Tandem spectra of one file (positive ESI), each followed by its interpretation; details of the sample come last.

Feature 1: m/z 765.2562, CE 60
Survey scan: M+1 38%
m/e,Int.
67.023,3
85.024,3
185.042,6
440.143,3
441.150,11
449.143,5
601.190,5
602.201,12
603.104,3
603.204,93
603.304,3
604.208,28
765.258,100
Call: [M+Na]+ of Eleutheroside E (C34H46O18); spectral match. COc1cc(C2OCC3C(c4cc(OC)c(OC5OC(CO)C(O)C(O)C5O)c(OC)c4)OCC23)cc(OC)c1OC1OC(CO)C(O)C(O)C1O No standard was run, so an isomer is possible. Compound class: Lignans, neolignans and related compounds > Lignan glycosides. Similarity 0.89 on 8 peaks. Observed at 311 s.
Assigned peaks: 765.258 C34H46NaO18+ (precursor); 603.204 C28H36NaO13+ (loss of C6H10O5); 601.190 C28H34NaO13+ (loss of C6H12O5); 449.143 C22H25O10+; 185.042 C6H10NaO5+

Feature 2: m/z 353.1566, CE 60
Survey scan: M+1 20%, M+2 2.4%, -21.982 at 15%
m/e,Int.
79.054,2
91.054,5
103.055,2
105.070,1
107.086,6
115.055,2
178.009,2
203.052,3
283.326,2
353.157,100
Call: Ion formula C16H26NaO7+; adduct and structure open. Another ion of the same compound would help confirm this. Observed at 321 s.
Assigned peaks: 353.157 C16H26NaO7+ (precursor); 203.052 C6H12NaO6+ (loss of C10H14O); 115.055 C9H7+; 107.086 C8H11+; 105.070 C8H9+; 103.055 C8H7+; 91.054 C7H7+; 79.054 C6H7+

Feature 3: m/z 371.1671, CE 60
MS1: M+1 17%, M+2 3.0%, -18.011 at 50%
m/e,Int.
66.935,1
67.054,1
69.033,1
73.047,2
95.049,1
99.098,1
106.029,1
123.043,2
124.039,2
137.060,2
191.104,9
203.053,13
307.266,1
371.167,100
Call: C16H28NaO8+; most likely C16H28O8 as [M+Na]+. No structure assigned. Observed at 318 s.
Assigned peaks: 371.167 C16H28NaO8+ (precursor); 203.053 C6H12NaO6+ (loss of C10H16O2); 191.104 C10H16NaO2+ (loss of C6H12O6); 137.060 C8H9O2+; 123.043 C7H7O2+; 95.049 C6H7O+; 69.033 C4H5O+; 67.054 C5H7+

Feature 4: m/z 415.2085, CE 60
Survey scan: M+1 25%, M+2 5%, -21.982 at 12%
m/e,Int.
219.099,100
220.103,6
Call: Ion formula C22H32NaO6+; adduct and structure open. Class: Pyrans. Observed at 320 s.
Assigned peaks: 219.099 C11H16NaO3+ (loss of C11H16O3)

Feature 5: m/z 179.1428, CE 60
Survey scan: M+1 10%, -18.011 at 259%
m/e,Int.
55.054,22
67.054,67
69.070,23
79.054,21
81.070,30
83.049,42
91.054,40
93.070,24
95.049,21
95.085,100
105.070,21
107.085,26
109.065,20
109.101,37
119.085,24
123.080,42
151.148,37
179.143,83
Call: Ion formula C12H19O+; adduct and structure open. Observed at 308 s.
Assigned peaks: 179.143 C12H19O+ (precursor); 151.148 C11H19+ (loss of CO); 123.080 C8H11O+ (loss of C4H8); 119.085 C9H11+ (loss of C3H8O); 109.101 C8H13+ (loss of C4H6O); 109.065 C7H9O+ (loss of C5H10); 107.085 C8H11+ (loss of C4H8O); 105.070 C8H9+ (loss of C4H10O); 95.085 C7H11+ (loss of C5H8O); 95.049 C6H7O+ (loss of C6H12); 93.070 C7H9+ (loss of C5H10O); 91.054 C7H7+ (loss of C5H12O); 83.049 C5H7O+ (loss of C7H12); 81.070 C6H9+ (loss of C6H10O); 79.054 C6H7+ (loss of C6H12O); 69.070 C5H9+ (loss of C7H10O); 67.054 C5H7+ (loss of C7H12O); 55.054 C4H7+ (loss of C8H12O)

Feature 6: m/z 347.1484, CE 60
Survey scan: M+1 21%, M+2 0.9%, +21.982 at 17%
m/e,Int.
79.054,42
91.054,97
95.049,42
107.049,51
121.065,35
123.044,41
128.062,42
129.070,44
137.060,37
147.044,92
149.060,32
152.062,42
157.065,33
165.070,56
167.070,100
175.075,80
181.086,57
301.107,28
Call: C19H23O6+; most likely C19H22O6 as [M+H]+. No structure assigned. Observed at 318 s.
Ranked candidates for C19H22O6 [M+H]+: Cedrusin, COc1cc(C2Oc3c(O)cc(CCCO)cc3C2CO)ccc1O, p=14%; COc1cc(C2Oc3cc(CCCO)ccc3OC2CO)ccc1O, p=10%; none of these, p=76%
Assigned peaks: 301.107 C17H17O5+ (loss of C2H6O); 181.086 C10H13O3+ (loss of C9H10O3); 175.075 C11H11O2+ (loss of C8H12O4); 167.070 C9H11O3+ (loss of C10H12O3); 165.070 C13H9+ (loss of C6H14O6); 157.065 C11H9O+ (loss of C8H14O5); 152.062 C12H8+•; 149.060 C9H9O2+ (loss of C10H14O4); 147.044 C9H7O2+; 137.060 C8H9O2+; 129.070 C10H9+; 128.062 C10H8+•; 123.044 C7H7O2+; 121.065 C8H9O+; 107.049 C7H7O+; 95.049 C6H7O+; 91.054 C7H7+; 79.054 C6H7+

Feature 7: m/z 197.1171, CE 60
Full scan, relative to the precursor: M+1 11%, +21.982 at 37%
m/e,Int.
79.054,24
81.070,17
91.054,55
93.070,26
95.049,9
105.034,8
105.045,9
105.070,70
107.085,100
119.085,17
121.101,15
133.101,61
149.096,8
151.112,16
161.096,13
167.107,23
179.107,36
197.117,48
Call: Ion formula C11H17O3+; adduct and structure open. Observed at 314 s.
Assigned peaks: 197.117 C11H17O3+ (precursor); 179.107 C11H15O2+ (loss of H2O); 167.107 C10H15O2+ (loss of CH2O); 161.096 C11H13O+ (loss of 2 H2O); 151.112 C10H15O+ (loss of CH2O2); 149.096 C10H13O+ (loss of CH4O2); 133.101 C10H13+ (loss of CH2O2 + H2O); 121.101 C9H13+ (loss of C2H4O3); 119.085 C9H11+ (loss of C2H6O3); 107.085 C8H11+ (loss of C3H6O3); 105.070 C8H9+ (loss of C3H8O3); 105.034 C7H5O+ (loss of C4H12O2); 95.049 C6H7O+ (loss of C5H10O2); 93.070 C7H9+ (loss of C4H8O3); 91.054 C7H7+ (loss of C4H10O3); 81.070 C6H9+ (loss of C5H8O3); 79.054 C6H7+ (loss of C5H10O3)

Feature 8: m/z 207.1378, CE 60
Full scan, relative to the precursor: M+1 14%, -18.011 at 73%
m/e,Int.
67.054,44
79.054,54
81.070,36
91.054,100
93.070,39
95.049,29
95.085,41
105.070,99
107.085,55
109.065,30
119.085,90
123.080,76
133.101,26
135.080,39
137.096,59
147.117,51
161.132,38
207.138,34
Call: Ion formula C13H19O2+; adduct and structure open. Another ion of the same compound would help confirm this. Observed at 326 s.
Assigned peaks: 207.138 C13H19O2+ (precursor); 161.132 C12H17+ (loss of CH2O2); 147.117 C11H15+ (loss of C2H4O2); 137.096 C9H13O+ (loss of C4H6O); 135.080 C9H11O+ (loss of C4H8O); 133.101 C10H13+ (loss of C3H6O2); 123.080 C8H11O+ (loss of C5H8O); 119.085 C9H11+ (loss of C4H8O2); 109.065 C7H9O+ (loss of C6H10O); 107.085 C8H11+ (loss of C5H8O2); 105.070 C8H9+ (loss of C5H10O2); 95.085 C7H11+ (loss of C6H8O2); 95.049 C6H7O+ (loss of C7H12O); 93.070 C7H9+ (loss of C6H10O2); 91.054 C7H7+ (loss of C6H12O2); 81.070 C6H9+ (loss of C7H10O2); 79.054 C6H7+ (loss of C7H12O2); 67.054 C5H7+ (loss of C8H12O2)

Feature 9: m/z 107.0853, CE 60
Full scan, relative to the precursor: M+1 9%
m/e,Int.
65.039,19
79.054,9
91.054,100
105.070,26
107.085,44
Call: Ion formula C8H11+; adduct and structure open. Observed at 326 s.
Assigned peaks: 107.085 C8H11+ (precursor); 91.054 C7H7+ (loss of CH4); 79.054 C6H7+ (loss of C2H4); 65.039 C5H5+ (loss of C3H6)

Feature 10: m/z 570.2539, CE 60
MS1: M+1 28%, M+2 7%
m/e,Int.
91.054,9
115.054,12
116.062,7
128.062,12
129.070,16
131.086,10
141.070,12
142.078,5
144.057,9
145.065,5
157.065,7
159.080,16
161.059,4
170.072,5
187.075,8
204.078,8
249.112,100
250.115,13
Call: C27H40NO12+; most likely C27H36O12 as [M+NH4]+. No structure assigned. Class: Lignan glycosides. Observed at 316 s.
Ranked candidates for C27H36O12 [M+NH4]+: Lyoniside, COc1cc(C2c3c(cc(OC)c(O)c3OC)CC(CO)C2COC2OCC(O)C(O)C2O)cc(OC)c1O, p=23%; COc1cc(C2c3c(cc(OC)c(O)c3OC)CC(COC3OCC(O)C(O)C3O)C2CO)cc(OC)c1O (in silico), p=6%; none of these, p=71%
Assigned peaks: 249.112 C14H17O4+; 187.075 C12H11O2+; 161.059 C10H9O2+; 159.080 C11H11O+; 157.065 C11H9O+; 145.065 C10H9O+; 141.070 C11H9+; 131.086 C10H11+; 129.070 C10H9+; 128.062 C10H8+•; 115.054 C9H7+; 91.054 C7H7+

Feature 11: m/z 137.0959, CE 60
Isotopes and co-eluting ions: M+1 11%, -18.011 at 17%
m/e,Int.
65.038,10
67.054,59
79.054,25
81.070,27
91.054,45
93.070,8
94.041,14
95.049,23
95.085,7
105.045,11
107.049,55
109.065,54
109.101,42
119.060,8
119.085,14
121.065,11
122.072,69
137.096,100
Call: Ion formula C9H13O+; adduct and structure open. Possibly an in-source product of scan 8. Observed at 326 s.
Assigned peaks: 137.096 C9H13O+ (precursor); 122.072 C8H10O+•; 121.065 C8H9O+ (loss of CH4); 119.085 C9H11+ (loss of H2O); 109.101 C8H13+ (loss of CO); 109.065 C7H9O+ (loss of C2H4); 107.049 C7H7O+ (loss of C2H6); 95.085 C7H11+ (loss of C2H2O); 95.049 C6H7O+ (loss of C3H6); 94.041 C6H6O+•; 93.070 C7H9+ (loss of C2H4O); 91.054 C7H7+ (loss of C2H6O); 81.070 C6H9+ (loss of C3H4O); 79.054 C6H7+ (loss of C3H6O); 67.054 C5H7+ (loss of C4H6O); 65.038 C5H5+ (loss of C4H8O)

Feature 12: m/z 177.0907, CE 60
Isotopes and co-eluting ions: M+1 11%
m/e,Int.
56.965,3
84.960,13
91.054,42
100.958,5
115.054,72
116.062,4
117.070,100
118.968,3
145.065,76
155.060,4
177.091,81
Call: Ion formula C11H13O2+; adduct and structure open. Observed at 322 s.
Assigned peaks: 177.091 C11H13O2+ (precursor); 145.065 C10H9O+ (loss of CH4O); 117.070 C9H9+ (loss of C2H4O2); 115.054 C9H7+ (loss of C2H6O2); 91.054 C7H7+ (loss of C4H6O2)

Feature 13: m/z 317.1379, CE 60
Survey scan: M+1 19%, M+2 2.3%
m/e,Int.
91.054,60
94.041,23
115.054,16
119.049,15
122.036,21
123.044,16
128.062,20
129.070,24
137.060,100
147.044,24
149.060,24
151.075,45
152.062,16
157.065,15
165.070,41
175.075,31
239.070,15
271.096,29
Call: C18H21O5+; most likely C18H20O5 as [M+H]+. No structure assigned. Observed at 318 s.
Assigned peaks: 271.096 C16H15O4+ (loss of C2H6O); 239.070 C15H11O3+ (loss of C3H10O2); 175.075 C11H11O2+ (loss of C7H10O3); 165.070 C13H9+ (loss of C5H12O5); 157.065 C11H9O+ (loss of C7H12O4); 152.062 C12H8+•; 151.075 C9H11O2+ (loss of C9H10O3); 149.060 C9H9O2+ (loss of C9H12O3); 147.044 C9H7O2+ (loss of C9H14O3); 137.060 C8H9O2+ (loss of C10H12O3); 129.070 C10H9+ (loss of C8H12O5); 128.062 C10H8+•; 123.044 C7H7O2+ (loss of C11H14O3); 122.036 C7H6O2+•; 119.049 C8H7O+ (loss of C10H14O4); 115.054 C9H7+; 94.041 C6H6O+•; 91.054 C7H7+

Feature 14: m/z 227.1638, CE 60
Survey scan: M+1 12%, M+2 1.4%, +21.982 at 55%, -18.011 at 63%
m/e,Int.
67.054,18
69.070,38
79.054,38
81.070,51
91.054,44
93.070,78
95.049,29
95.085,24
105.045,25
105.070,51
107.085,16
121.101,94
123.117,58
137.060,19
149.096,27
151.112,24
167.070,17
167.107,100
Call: C13H23O3+; most likely C13H22O3 as [M+H]+. No structure assigned. Observed at 321 s.
Assigned peaks: 167.107 C10H15O2+ (loss of C3H8O); 151.112 C10H15O+ (loss of C3H8O2); 149.096 C10H13O+ (loss of C3H10O2); 123.117 C9H15+ (loss of C4H8O3); 121.101 C9H13+ (loss of C4H10O3); 107.085 C8H11+ (loss of C5H12O3); 105.070 C8H9+ (loss of C5H14O3); 95.085 C7H11+ (loss of C6H12O3); 95.049 C6H7O+ (loss of C7H16O2); 93.070 C7H9+ (loss of C6H14O3); 91.054 C7H7+ (loss of C6H16O3); 81.070 C6H9+ (loss of C7H14O3); 79.054 C6H7+ (loss of C7H16O3); 69.070 C5H9+ (loss of C8H14O3); 67.054 C5H7+ (loss of C8H16O3)

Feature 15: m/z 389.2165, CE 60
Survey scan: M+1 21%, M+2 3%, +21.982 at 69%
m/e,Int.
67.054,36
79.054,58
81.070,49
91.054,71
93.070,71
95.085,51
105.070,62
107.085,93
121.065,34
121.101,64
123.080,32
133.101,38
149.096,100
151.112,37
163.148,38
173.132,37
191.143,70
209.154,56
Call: C19H33O8+; most likely C19H32O8 as [M+H]+. No structure assigned. Observed at 315 s.
Assigned peaks: 209.154 C13H21O2+ (loss of C6H12O6); 191.143 C13H19O+ (loss of C6H14O7); 173.132 C13H17+; 163.148 C12H19+; 151.112 C10H15O+; 149.096 C10H13O+; 133.101 C10H13+; 123.080 C8H11O+; 121.101 C9H13+; 121.065 C8H9O+; 107.085 C8H11+; 105.070 C8H9+; 95.085 C7H11+; 93.070 C7H9+; 91.054 C7H7+; 81.070 C6H9+; 79.054 C6H7+; 67.054 C5H7+

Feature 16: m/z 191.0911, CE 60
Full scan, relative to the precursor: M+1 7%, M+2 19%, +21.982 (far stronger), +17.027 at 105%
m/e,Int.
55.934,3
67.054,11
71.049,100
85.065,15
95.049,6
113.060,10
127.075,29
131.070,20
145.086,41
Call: C8H15O5+; most likely C8H14O5 as [M+H]+. No structure assigned. Observed at 309 s.
Ranked candidates for C8H14O5 [M+H]+: 3-hydroxy-3-methoxycarbonyl-4-methylpentanoic acid, COC(=O)C(O)(CC(=O)O)C(C)C, p=21%; COC(=O)CC(O)(C(=O)O)C(C)C (in silico), p=3%; none of these, p=76%
Assigned peaks: 145.086 C7H13O3+ (loss of CH2O2); 131.070 C6H11O3+ (loss of C2H4O2); 127.075 C7H11O2+ (loss of CH2O2 + H2O); 113.060 C6H9O2+ (loss of C2H6O3); 95.049 C6H7O+ (loss of C2H8O4); 85.065 C5H9O+ (loss of C3H6O4); 71.049 C4H7O+ (loss of C4H8O4); 67.054 C5H7+ (loss of C3H8O5)

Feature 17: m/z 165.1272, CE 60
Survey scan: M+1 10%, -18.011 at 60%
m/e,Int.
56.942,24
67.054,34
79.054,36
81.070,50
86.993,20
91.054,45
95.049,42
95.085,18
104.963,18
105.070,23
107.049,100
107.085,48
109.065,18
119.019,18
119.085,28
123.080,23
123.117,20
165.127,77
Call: Ion formula C11H17O+; adduct and structure open. Observed at 308 s.
Assigned peaks: 165.127 C11H17O+ (precursor); 123.117 C9H15+ (loss of C2H2O); 123.080 C8H11O+ (loss of C3H6); 119.085 C9H11+ (loss of C2H6O); 109.065 C7H9O+ (loss of C4H8); 107.085 C8H11+ (loss of C3H6O); 107.049 C7H7O+ (loss of C4H10); 105.070 C8H9+ (loss of C3H8O); 95.085 C7H11+ (loss of C4H6O); 95.049 C6H7O+ (loss of C5H10); 91.054 C7H7+ (loss of C4H10O); 81.070 C6H9+ (loss of C5H8O); 79.054 C6H7+ (loss of C5H10O); 67.054 C5H7+ (loss of C6H10O)

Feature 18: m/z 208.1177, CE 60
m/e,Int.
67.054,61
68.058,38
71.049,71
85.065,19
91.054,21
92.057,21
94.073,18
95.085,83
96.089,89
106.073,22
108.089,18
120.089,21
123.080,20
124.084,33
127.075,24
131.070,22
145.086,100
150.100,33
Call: C8H18NO5+; most likely C8H14O5 as [M+NH4]+. No structure assigned. Observed at 309 s.
Assigned peaks: 145.086 C7H13O3+ (loss of CH5NO2); 131.070 C6H11O3+ (loss of C2H7NO2); 127.075 C7H11O2+ (loss of CH7NO3); 95.085 C7H11+ (loss of CH7NO5); 91.054 C7H7+ (loss of CH11NO5); 85.065 C5H9O+ (loss of C3H9NO4); 71.049 C4H7O+ (loss of C4H11NO4); 67.054 C5H7+ (loss of C3H11NO5)

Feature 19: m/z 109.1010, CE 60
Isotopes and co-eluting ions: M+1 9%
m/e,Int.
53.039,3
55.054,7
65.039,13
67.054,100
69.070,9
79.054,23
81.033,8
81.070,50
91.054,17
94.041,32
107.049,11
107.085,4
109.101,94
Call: Ion formula C8H13+; adduct and structure open. Observed at 312 s.
Assigned peaks: 109.101 C8H13+ (precursor); 81.070 C6H9+ (loss of C2H4); 79.054 C6H7+ (loss of C2H6); 69.070 C5H9+ (loss of C3H4); 67.054 C5H7+ (loss of C3H6); 65.039 C5H5+ (loss of C3H8); 55.054 C4H7+ (loss of C4H6)

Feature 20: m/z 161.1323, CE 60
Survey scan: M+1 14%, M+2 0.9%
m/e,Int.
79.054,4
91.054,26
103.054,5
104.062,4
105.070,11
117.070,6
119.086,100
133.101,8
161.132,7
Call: Ion formula C12H17+; adduct and structure open. Observed at 306 s.
Assigned peaks: 161.132 C12H17+ (precursor); 133.101 C10H13+ (loss of C2H4); 119.086 C9H11+ (loss of C3H6); 117.070 C9H9+ (loss of C3H8); 105.070 C8H9+ (loss of C4H8); 103.054 C8H7+ (loss of C4H10); 91.054 C7H7+ (loss of C5H10); 79.054 C6H7+ (loss of C6H10)

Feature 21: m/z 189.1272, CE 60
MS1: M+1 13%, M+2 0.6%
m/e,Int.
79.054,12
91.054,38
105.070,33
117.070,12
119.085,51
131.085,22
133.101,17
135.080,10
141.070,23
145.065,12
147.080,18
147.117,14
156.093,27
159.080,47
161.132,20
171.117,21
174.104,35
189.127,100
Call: Ion formula C13H17O+; adduct and structure open. Observed at 306 s.
Assigned peaks: 189.127 C13H17O+ (precursor); 174.104 C12H14O+•; 171.117 C13H15+ (loss of H2O); 161.132 C12H17+ (loss of CO); 159.080 C11H11O+ (loss of C2H6); 156.093 C12H12+•; 147.117 C11H15+ (loss of C2H2O); 147.080 C10H11O+ (loss of C3H6); 145.065 C10H9O+ (loss of C3H8); 141.070 C11H9+ (loss of C2H8O); 135.080 C9H11O+ (loss of C4H6); 133.101 C10H13+ (loss of C3H4O); 131.085 C10H11+ (loss of C3H6O); 119.085 C9H11+ (loss of C4H6O); 117.070 C9H9+ (loss of C4H8O); 105.070 C8H9+ (loss of C5H8O); 91.054 C7H7+ (loss of C6H10O); 79.054 C6H7+ (loss of C7H10O)

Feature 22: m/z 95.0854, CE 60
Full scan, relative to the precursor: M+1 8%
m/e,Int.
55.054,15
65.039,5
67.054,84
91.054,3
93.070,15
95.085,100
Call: Ion formula C7H11+; adduct and structure open. Possibly an in-source product of scan 17. Observed at 307 s.
Assigned peaks: 95.085 C7H11+ (precursor); 67.054 C5H7+ (loss of C2H4); 65.039 C5H5+ (loss of C2H6); 55.054 C4H7+ (loss of C3H4)

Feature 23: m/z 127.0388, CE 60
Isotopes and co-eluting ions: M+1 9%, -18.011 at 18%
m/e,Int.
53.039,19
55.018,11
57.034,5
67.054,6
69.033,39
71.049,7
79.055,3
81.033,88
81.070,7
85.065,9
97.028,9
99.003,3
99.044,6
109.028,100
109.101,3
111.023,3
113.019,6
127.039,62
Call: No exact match. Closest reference: 3,4-dihydroxyphenylglycol, OCC(O)c1ccc(O)c(O)c1 ([M+H-H2O]+ 153.0546), shifted by -26.0157 (-C2H2). Ion formula C6H7O3+. Treat the relationship as a lead only. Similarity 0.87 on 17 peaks. Observed at 318 s.
Assigned peaks: 127.039 C6H7O3+ (precursor); 109.028 C6H5O2+ (loss of H2O); 99.044 C5H7O2+ (loss of CO); 97.028 C5H5O2+ (loss of CH2O); 81.033 C5H5O+ (loss of CH2O2); 71.049 C4H7O+ (loss of C2O2); 69.033 C4H5O+ (loss of C2H2O2); 57.034 C3H5O+ (loss of C3H2O2); 53.039 C4H5+ (loss of C2H2O3)

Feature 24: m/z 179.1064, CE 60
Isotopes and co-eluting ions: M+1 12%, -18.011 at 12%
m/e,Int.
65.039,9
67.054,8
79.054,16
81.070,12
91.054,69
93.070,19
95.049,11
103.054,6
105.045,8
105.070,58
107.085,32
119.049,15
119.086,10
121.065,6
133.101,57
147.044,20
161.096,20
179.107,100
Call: Ion formula C11H15O2+; adduct and structure open. Observed at 320 s.
Assigned peaks: 179.107 C11H15O2+ (precursor); 161.096 C11H13O+ (loss of H2O); 133.101 C10H13+ (loss of CH2O2); 121.065 C8H9O+ (loss of C3H6O); 119.086 C9H11+ (loss of C2H4O2); 119.049 C8H7O+ (loss of C3H8O); 107.085 C8H11+ (loss of C3H4O2); 105.070 C8H9+ (loss of C3H6O2); 103.054 C8H7+ (loss of C3H8O2); 95.049 C6H7O+ (loss of C5H8O); 93.070 C7H9+ (loss of C4H6O2); 91.054 C7H7+ (loss of C4H8O2); 81.070 C6H9+ (loss of C5H6O2); 79.054 C6H7+ (loss of C5H8O2); 67.054 C5H7+ (loss of C6H8O2); 65.039 C5H5+ (loss of C6H10O2)

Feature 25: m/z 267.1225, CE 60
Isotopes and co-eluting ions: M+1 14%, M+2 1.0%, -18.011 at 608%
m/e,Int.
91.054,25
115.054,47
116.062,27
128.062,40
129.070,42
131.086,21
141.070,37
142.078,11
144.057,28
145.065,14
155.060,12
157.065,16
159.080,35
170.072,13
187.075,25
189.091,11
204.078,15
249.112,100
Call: Ion formula C14H19O5+; adduct and structure open. Observed at 316 s.
Assigned peaks: 249.112 C14H17O4+ (loss of H2O); 204.078 C12H12O3+•; 189.091 C12H13O2+ (loss of C2H6O3); 187.075 C12H11O2+ (loss of C2H8O3); 170.072 C12H10O+•; 159.080 C11H11O+ (loss of C3H8O4); 157.065 C11H9O+ (loss of C3H10O4); 145.065 C10H9O+ (loss of C4H10O4); 144.057 C10H8O+•; 142.078 C11H10+•; 141.070 C11H9+ (loss of C3H10O5); 131.086 C10H11+ (loss of C4H8O5); 129.070 C10H9+ (loss of C4H10O5); 128.062 C10H8+•; 116.062 C9H8+•; 115.054 C9H7+ (loss of C5H12O5); 91.054 C7H7+ (loss of C7H12O5)

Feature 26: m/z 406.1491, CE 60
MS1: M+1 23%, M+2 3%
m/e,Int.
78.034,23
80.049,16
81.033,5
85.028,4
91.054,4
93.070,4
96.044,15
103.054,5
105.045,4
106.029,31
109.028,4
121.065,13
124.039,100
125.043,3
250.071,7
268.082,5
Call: Ion formula C20H24NO8+; adduct and structure open. Class: Organooxygen compounds. Observed at 321 s.
Assigned peaks: 268.082 C12H14NO6+ (loss of C8H10O2); 250.071 C12H12NO5+ (loss of C8H12O3); 124.039 C6H6NO2+; 121.065 C8H9O+; 109.028 C6H5O2+; 106.029 C6H4NO+; 103.054 C8H7+; 96.044 C5H6NO+; 91.054 C7H7+; 81.033 C5H5O+; 80.049 C5H6N+; 78.034 C5H4N+

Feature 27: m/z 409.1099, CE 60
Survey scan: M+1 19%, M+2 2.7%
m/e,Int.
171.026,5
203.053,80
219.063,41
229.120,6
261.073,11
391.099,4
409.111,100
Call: C17H22NaO10+; most likely C17H22O10 as [M+Na]+. No structure assigned. Observed at 311 s.
Assigned peaks: 409.111 C17H22NaO10+ (precursor); 391.099 C17H20NaO9+ (loss of H2O); 261.073 C12H14NaO5+ (loss of C5H8O5); 229.120 C13H18NaO2+ (loss of C4H4O8); 219.063 C10H12NaO4+ (loss of C7H10O6); 203.053 C6H12NaO6+; 171.026 C5H8NaO5+

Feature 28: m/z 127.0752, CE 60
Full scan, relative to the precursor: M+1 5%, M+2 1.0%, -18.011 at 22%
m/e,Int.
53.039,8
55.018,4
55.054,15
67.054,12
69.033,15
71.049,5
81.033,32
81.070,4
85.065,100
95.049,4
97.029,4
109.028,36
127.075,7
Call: Ion formula C7H11O2+; adduct and structure open. Observed at 310 s.
Assigned peaks: 127.075 C7H11O2+ (precursor); 85.065 C5H9O+ (loss of C2H2O); 81.070 C6H9+ (loss of CH2O2); 81.033 C5H5O+ (loss of C2H6O); 71.049 C4H7O+ (loss of C3H4O); 69.033 C4H5O+ (loss of C3H6O); 67.054 C5H7+ (loss of C2H4O2); 55.054 C4H7+ (loss of C3H4O2); 53.039 C4H5+ (loss of C3H6O2)

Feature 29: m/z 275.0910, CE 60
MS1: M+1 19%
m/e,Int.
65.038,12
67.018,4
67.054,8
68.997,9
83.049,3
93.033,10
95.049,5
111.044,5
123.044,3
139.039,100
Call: C15H15O5+; most likely C15H14O5 as [M+H]+. No structure assigned. Observed at 320 s.
Assigned peaks: 139.039 C7H7O3+ (loss of C8H8O2); 111.044 C6H7O2+ (loss of C9H8O3); 95.049 C6H7O+ (loss of C9H8O4); 93.033 C6H5O+ (loss of C9H10O4); 68.997 C3HO2+; 67.054 C5H7+; 65.038 C5H5+

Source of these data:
Source: Quercus ilex
Instrument: Thermo Q Exactive Orbitrap
Sample metadata: method: positive mode; time: day 12; treatment: combined stress (P. cinnamomi inoculation plus drought); material: leaf; chromatography: Reversed phase; ACQUITY UPLC BEH C18 (100 x 2.1mm,1.7um)
Data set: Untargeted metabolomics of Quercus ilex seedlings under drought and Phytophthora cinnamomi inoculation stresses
